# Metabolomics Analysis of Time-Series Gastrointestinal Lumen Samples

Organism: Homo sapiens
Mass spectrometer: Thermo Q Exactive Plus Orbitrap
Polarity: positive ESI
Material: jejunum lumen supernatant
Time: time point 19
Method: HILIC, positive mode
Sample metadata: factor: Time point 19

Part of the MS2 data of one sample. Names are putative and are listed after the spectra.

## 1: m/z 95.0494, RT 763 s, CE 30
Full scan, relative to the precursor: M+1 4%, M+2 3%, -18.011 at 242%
(52.063,28)
(53.039,41) = C4H5+
(67.055,68) = C5H7+
(95.049,1000) = precursor
## 2: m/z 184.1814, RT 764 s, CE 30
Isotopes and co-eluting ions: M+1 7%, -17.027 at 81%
(58.065,10)
(70.065,34)
(72.081,692) = C4H10N+
(96.081,70) = C6H10N+
(98.097,11)
(107.952,10)
(113.108,1000) = C6H13N2+
(113.963,11)
(139.124,69) = C8H15N2+
(141.139,22)
(164.003,11)
(178.125,12)
(184.182,77) = precursor
## 3: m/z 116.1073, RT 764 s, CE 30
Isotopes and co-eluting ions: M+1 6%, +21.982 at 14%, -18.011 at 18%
(72.081,1000) = C4H10N+
(74.097,172) = C4H12N+
(98.097,247) = C6H12N+
(102.102,29)
(116.107,138) = precursor
## 4: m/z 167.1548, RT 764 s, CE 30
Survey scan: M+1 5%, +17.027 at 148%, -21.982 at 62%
(70.065,8) = C4H8N+
(84.960,66)
(98.942,8)
(102.970,15)
(119.145,8)
(122.097,10) = C8H12N+
(124.113,12) = C8H14N+
(125.108,120) = C7H13N2+
(139.123,16) = C8H15N2+
(144.836,7)
(159.036,7)
(167.155,1000) = precursor
## 5: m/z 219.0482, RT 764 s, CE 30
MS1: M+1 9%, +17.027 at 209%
(53.039,171) = C4H5+
(57.902,14)
(61.043,17)
(77.039,34)
(82.945,36)
(90.977,21)
(95.049,634) = C6H7O+
(105.045,223)
(141.001,1000) = C6H5O2S+
(219.048,951) = precursor
## 6: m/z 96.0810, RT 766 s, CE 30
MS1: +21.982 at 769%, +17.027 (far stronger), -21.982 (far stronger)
(79.054,52) = C6H7+
(81.058,212)
(94.065,31)
(96.081,1000) = precursor
## 7: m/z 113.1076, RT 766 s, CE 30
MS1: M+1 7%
(53.039,12)
(56.050,58) = C3H6N+
(58.066,139) = C3H8N+
(70.065,1000) = C4H8N+
(72.081,69) = C4H10N+
(79.054,38)
(81.057,16)
(94.066,12)
(96.081,740) = C6H10N+
(113.108,469) = precursor
## 8: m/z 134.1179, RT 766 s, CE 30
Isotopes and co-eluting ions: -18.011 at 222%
(62.918,64)
(72.081,1000) = C4H10N+
(85.918,66)
(92.901,106)
(99.008,68)
(111.957,70)

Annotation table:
1 (95.0494): Ion formula C6H7O+; adduct and structure open. Confidence 1.00.
Ranked candidates for C6H6O [M+H]+: Phenol, Oc1ccccc1 (13%); bicyclo[2.2.0]hex-5-en-2-one, O=C1CC2C=CC12 (11%); something else (76%)
2 (184.1814): Ion formula C10H22N3+; adduct and structure open.
3 (116.1073): Ion formula C6H14NO+; adduct and structure open.
4 (167.1548): Ion formula C10H19N2+; adduct and structure open.
5 (219.0482): Likely formula C12H10O2S ([M+H]+, ion C12H11O2S+). Class: Benzene and substituted derivatives.
Ranked candidates for C12H10O2S [M+H]+: Diphenylsulfone, O=S(=O)(c1ccccc1)c1ccccc1 (47%); something else (53%)
6 (96.0810): Likely formula C6H9N ([M+H]+, ion C6H10N+).
Ranked candidates for C6H9N [M+H]+: 2,5-Dimethyl-1H-pyrrole, Cc1ccc(C)[nH]1 (47%); 2,4-dimethyl-1H-pyrrole, Cc1c[nH]c(C)c1 (6%); 2,3-dimethyl-1H-pyrrole, Cc1cc[nH]c1C (5%); 3,4-dimethyl-1H-pyrrole, Cc1c[nH]cc1C (3%); something else (39%)
7 (113.1076): Ion formula C6H13N2+; adduct and structure open. Confidence 1.00.
8 (134.1179): Likely formula C6H15NO2 ([M+H]+, ion C6H16NO2+). Confidence 0.91.
